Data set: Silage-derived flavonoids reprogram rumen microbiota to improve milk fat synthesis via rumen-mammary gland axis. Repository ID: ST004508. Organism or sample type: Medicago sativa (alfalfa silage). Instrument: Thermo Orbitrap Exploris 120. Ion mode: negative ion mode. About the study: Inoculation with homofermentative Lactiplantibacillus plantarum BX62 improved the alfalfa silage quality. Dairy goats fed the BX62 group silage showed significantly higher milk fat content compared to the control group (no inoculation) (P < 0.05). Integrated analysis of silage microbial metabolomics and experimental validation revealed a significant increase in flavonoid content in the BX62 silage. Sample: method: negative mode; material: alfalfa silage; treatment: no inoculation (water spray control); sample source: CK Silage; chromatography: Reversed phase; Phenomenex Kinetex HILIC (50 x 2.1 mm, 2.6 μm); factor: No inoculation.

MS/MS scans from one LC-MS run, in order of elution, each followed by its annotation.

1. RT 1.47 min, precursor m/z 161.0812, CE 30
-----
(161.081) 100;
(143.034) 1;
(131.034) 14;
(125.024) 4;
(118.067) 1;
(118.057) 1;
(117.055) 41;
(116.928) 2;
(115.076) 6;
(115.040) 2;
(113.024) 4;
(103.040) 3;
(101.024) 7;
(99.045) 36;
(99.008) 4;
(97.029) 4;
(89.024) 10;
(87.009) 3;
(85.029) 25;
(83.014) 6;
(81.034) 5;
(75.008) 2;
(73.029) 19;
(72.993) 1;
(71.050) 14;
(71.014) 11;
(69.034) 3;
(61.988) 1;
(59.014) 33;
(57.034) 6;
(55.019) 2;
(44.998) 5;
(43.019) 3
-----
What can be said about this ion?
The ion is C7H13O4-. (p = 0.98).
Peak formulas, by exact mass: 161.081: precursor | 131.034: C5H7O4- | 117.055: C5H9O3- | 115.076: C6H11O2- | 115.040: C5H7O3- | 113.024: C5H5O3- | 103.040: C4H7O3- | 101.024: C4H5O3- | 99.045: C5H7O2- | 99.008: C4H3O3- | 97.029: C5H5O2- | 89.024: C3H5O3- | 87.009: C3H3O3- | 85.029: C4H5O2- | 83.014: C4H3O2- | 81.034: C5H5O- | 75.008: C2H3O3- | 73.029: C3H5O2- | 71.050: C4H7O- | 71.014: C3H3O2- | 69.034: C4H5O- | 59.014: C2H3O2- | 57.034: C3H5O- | 55.019: C3H3O- | 44.998: CHO2- | 43.019: C2H3O-

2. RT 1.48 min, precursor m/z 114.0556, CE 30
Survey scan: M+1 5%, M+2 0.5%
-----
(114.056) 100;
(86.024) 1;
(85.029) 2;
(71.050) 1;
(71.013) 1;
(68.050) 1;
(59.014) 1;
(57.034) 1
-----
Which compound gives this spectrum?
The ion is C5H8NO2-. Class: Carboxylic acids and derivatives. (p = 1.00).
Peak formulas, by exact mass: 114.056: precursor | 86.024: C3H4NO2- | 85.029: C4H5O2- | 71.050: C4H7O- | 71.013: C3H3O2- | 68.050: C4H6N- | 59.014: C2H3O2- | 57.034: C3H5O-

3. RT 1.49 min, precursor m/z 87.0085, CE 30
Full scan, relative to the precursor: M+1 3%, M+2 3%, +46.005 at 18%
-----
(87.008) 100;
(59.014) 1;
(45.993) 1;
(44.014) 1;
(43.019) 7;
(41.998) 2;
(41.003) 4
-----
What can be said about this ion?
The ion is C3H3O3-. Possibly formed in the source. (p = 1.00).
Peak formulas, by exact mass: 87.008: precursor | 59.014: C2H3O2- | 43.019: C2H3O- | 41.003: C2HO-

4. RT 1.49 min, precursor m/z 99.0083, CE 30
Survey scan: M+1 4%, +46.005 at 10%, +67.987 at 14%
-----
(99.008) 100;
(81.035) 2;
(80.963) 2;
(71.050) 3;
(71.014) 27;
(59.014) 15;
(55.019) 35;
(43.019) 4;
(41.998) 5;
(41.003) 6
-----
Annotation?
The ion is C4H3O3-. Possibly formed in the source. (p = 1.00).
Peak formulas, by exact mass: 99.008: precursor | 71.014: C3H3O2- | 55.019: C3H3O- | 43.019: C2H3O- | 41.003: C2HO-

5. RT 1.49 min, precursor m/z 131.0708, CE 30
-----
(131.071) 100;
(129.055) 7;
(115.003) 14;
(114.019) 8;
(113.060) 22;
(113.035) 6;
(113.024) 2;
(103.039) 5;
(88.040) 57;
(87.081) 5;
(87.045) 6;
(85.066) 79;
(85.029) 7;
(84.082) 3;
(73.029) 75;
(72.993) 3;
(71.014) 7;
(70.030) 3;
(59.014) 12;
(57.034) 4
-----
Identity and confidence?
The ion is C6H11O3-. (p = 1.00).
Peak formulas, by exact mass: 131.071: precursor | 113.060: C6H9O2- | 103.039: C4H7O3- | 87.081: C5H11O- | 87.045: C4H7O2- | 85.066: C5H9O- | 85.029: C4H5O2- | 73.029: C3H5O2- | 71.014: C3H3O2- | 59.014: C2H3O2- | 57.034: C3H5O-

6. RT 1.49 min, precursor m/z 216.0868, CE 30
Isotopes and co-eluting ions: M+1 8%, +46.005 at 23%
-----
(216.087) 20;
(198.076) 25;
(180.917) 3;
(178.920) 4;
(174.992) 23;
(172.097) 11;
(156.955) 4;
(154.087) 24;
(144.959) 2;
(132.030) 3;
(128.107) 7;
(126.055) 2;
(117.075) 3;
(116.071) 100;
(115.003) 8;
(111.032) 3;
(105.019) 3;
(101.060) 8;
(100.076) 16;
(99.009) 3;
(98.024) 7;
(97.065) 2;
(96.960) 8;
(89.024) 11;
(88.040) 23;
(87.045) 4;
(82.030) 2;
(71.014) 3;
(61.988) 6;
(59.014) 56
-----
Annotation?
Likely formula C9H15NO5 ([M-H]-, ion C9H14NO5-). Class: Carboxylic acids and derivatives. (p = 0.98).
Peak formulas, by exact mass: 216.087: precursor | 198.076: C9H12NO4- | 172.097: C8H14NO3- | 154.087: C8H12NO2- | 128.107: C7H14NO- | 116.071: C5H10NO2- | 115.003: C4H3O4- | 101.060: C5H9O2- | 100.076: C5H10NO- | 98.024: C4H4NO2- | 89.024: C3H5O3- | 88.040: C3H6NO2- | 59.014: C2H3O2-
Structure candidates for C9H15NO5 [M-H]-, most likely first: 0.49 2-(3-carboxypropanoylamino)-3-methylbutanoic acid, CC(C)C(NC(=O)CCC(=O)O)C(=O)O | 0.51 something else

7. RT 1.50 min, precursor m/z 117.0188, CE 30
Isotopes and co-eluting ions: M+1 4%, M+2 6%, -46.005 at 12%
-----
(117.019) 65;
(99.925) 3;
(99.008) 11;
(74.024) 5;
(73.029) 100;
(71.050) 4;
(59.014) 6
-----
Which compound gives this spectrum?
The ion is C4H5O4-. (p = 1.00).
Peak formulas, by exact mass: 117.019: precursor | 99.008: C4H3O3- | 73.029: C3H5O2- | 59.014: C2H3O2-

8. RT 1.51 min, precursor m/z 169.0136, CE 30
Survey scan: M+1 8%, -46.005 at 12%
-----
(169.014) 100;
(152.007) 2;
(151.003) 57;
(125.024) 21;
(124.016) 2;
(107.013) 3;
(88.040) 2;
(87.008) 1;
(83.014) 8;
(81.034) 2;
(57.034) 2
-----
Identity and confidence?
The ion is C7H5O5-. Class: Benzene and substituted derivatives. (p = 1.00).
Peak formulas, by exact mass: 169.014: precursor | 125.024: C6H5O3- | 83.014: C4H3O2-

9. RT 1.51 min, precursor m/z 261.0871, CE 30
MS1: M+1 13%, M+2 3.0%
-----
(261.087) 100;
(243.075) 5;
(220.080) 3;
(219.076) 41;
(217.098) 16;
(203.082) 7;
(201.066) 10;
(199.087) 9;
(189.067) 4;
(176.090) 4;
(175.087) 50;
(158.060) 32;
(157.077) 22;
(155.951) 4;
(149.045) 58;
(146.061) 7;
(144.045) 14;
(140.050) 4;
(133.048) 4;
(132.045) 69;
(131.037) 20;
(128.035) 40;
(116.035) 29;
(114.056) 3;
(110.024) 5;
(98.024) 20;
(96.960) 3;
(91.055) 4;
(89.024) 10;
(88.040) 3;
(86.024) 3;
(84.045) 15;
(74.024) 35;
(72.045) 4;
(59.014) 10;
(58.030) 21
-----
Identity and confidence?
The ion is C13H13N2O4-. (p = 1.00).
Peak formulas, by exact mass: 261.087: precursor | 219.076: C11H11N2O3- | 217.098: C12H13N2O2- | 203.082: C11H11N2O2- | 201.066: C11H9N2O2- | 199.087: C12H11N2O- | 189.067: C10H9N2O2- | 175.087: C10H11N2O- | 158.060: C10H8NO- | 157.077: C10H9N2- | 146.061: C9H8NO- | 144.045: C9H6NO- | 140.050: C10H6N- | 132.045: C8H6NO- | 131.037: C8H5NO-• | 128.035: C5H6NO3- | 116.035: C4H6NO3- | 114.056: C5H8NO2- | 110.024: C5H4NO2- | 98.024: C4H4NO2- | 91.055: C7H7- | 89.024: C3H5O3- | 88.040: C3H6NO2- | 86.024: C3H4NO2- | 84.045: C4H6NO- | 74.024: C2H4NO2- | 72.045: C3H6NO- | 59.014: C2H3O2- | 58.030: C2H4NO-

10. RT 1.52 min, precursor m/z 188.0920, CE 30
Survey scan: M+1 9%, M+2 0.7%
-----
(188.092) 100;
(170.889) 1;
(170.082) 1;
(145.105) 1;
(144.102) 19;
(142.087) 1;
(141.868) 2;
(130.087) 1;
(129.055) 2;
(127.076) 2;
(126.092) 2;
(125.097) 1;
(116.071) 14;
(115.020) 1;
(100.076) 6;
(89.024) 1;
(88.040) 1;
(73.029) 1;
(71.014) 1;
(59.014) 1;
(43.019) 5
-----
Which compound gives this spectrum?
Tentative: N-Lactoyl-valine (N-Lac-Val) (C8H15NO4, [M-H]-), CC(O)C(O)=NC(C(=O)O)C(C)C, or a close isomer. Class: Organic acids and derivatives > Carboxylic acids and derivatives.
Peak formulas, by exact mass: 188.092: precursor | 170.082: C8H12NO3- | 144.102: C7H14NO2- | 142.087: C7H12NO2- | 126.092: C7H12NO- | 116.071: C5H10NO2- | 100.076: C5H10NO- | 88.040: C3H6NO2- | 71.014: C3H3O2-

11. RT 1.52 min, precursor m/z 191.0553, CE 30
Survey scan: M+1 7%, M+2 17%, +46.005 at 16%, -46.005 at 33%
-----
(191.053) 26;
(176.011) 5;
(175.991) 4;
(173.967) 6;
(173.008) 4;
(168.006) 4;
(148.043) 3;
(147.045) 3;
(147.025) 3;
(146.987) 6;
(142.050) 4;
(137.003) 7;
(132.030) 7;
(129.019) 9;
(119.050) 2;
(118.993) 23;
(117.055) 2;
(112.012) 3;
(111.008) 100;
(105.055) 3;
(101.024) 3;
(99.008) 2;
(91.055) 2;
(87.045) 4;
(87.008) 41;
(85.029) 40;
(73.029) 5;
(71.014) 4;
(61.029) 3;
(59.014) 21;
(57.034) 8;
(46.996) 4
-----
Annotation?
The ion is C7H11O6-. (p = 0.99).
Peak formulas, by exact mass: 191.053: precursor | 129.019: C5H5O4- | 111.008: C5H3O3- | 87.045: C4H7O2- | 87.008: C3H3O3- | 85.029: C4H5O2- | 73.029: C3H5O2- | 71.014: C3H3O2- | 59.014: C2H3O2- | 57.034: C3H5O-

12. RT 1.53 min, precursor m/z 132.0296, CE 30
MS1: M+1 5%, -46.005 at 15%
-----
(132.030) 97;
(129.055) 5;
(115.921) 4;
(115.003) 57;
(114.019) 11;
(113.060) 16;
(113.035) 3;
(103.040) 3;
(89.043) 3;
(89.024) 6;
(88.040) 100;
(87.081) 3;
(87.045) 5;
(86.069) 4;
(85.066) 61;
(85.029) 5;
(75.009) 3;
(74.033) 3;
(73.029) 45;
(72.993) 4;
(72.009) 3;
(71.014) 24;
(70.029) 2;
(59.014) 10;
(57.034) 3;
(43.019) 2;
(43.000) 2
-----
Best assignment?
The ion is C4H6NO4-. (p = 1.00).
Peak formulas, by exact mass: 132.030: precursor | 115.003: C4H3O4- | 114.019: C4H4NO3- | 89.024: C3H5O3- | 88.040: C3H6NO2- | 73.029: C3H5O2- | 71.014: C3H3O2- | 59.014: C2H3O2-

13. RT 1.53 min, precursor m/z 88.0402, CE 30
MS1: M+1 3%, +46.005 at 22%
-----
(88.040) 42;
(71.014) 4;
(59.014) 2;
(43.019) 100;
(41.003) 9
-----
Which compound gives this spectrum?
The ion is C3H6NO2-. (p = 1.00).
Peak formulas, by exact mass: 88.040: precursor | 71.014: C3H3O2- | 43.019: C2H3O- | 41.003: C2HO-

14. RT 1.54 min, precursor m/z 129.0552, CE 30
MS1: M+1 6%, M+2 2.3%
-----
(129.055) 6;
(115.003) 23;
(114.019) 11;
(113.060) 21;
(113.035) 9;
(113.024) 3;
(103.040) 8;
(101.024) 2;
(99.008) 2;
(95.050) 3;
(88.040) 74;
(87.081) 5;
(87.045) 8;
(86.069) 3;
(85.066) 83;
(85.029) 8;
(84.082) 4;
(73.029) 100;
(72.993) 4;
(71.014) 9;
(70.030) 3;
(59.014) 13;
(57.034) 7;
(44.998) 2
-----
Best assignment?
The ion is C6H9O3-. (p = 0.98).
Peak formulas, by exact mass: 129.055: precursor | 103.040: C4H7O3- | 87.045: C4H7O2- | 85.066: C5H9O- | 85.029: C4H5O2- | 73.029: C3H5O2- | 72.993: C2HO3- | 71.014: C3H3O2- | 59.014: C2H3O2- | 57.034: C3H5O-

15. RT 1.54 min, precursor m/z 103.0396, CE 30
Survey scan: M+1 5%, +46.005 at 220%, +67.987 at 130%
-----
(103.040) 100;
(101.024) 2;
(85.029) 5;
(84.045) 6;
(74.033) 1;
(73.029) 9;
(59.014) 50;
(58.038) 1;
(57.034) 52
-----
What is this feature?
The ion is C4H7O3-. (p = 1.00).
Peak formulas, by exact mass: 103.040: precursor | 85.029: C4H5O2- | 73.029: C3H5O2- | 59.014: C2H3O2- | 57.034: C3H5O-

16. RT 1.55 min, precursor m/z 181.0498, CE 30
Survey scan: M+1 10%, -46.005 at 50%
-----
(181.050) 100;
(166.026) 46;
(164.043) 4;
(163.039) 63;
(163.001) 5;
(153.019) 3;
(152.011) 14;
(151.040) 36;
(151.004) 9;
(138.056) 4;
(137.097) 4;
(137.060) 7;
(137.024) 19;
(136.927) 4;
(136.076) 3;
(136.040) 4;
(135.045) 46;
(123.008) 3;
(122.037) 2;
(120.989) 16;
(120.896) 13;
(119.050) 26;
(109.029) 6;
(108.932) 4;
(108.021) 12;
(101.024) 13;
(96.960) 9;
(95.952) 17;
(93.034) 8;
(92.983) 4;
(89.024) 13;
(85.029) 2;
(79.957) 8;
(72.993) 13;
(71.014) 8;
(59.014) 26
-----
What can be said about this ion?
The ion is C9H9O4-. (p = 1.00).
Peak formulas, by exact mass: 181.050: precursor | 166.026: C8H6O4-• | 163.039: C9H7O3- | 153.019: C7H5O4- | 152.011: C7H4O4-• | 151.040: C8H7O3- | 137.060: C8H9O2- | 137.024: C7H5O3- | 135.045: C8H7O2- | 119.050: C8H7O- | 109.029: C6H5O2- | 108.021: C6H4O2-• | 101.024: C4H5O3- | 93.034: C6H5O- | 89.024: C3H5O3- | 72.993: C2HO3- | 71.014: C3H3O2- | 59.014: C2H3O2-

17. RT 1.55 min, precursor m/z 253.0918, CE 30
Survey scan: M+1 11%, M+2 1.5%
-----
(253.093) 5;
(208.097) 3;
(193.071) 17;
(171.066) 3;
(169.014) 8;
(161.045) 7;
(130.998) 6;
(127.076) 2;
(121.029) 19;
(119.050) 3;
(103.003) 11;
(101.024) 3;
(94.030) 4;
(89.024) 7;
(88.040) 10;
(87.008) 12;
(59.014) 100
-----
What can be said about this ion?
The ion is C9H17O8-. (p = 1.00).
Peak formulas, by exact mass: 253.093: precursor | 193.071: C7H13O6- | 169.014: C7H5O5- | 161.045: C6H9O5- | 130.998: C4H3O5- | 121.029: C7H5O2- | 103.003: C3H3O4- | 89.024: C3H5O3- | 87.008: C3H3O3- | 59.014: C2H3O2-

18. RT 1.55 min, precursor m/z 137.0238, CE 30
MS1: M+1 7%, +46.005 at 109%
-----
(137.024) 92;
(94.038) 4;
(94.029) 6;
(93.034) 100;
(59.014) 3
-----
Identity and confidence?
The ion is C7H5O3-. Possibly formed in the source. (p = 1.00) Co-elutes with 16, which gives this ion as a fragment: possibly formed in the source.
Peak formulas, by exact mass: 137.024: precursor | 93.034: C6H5O-
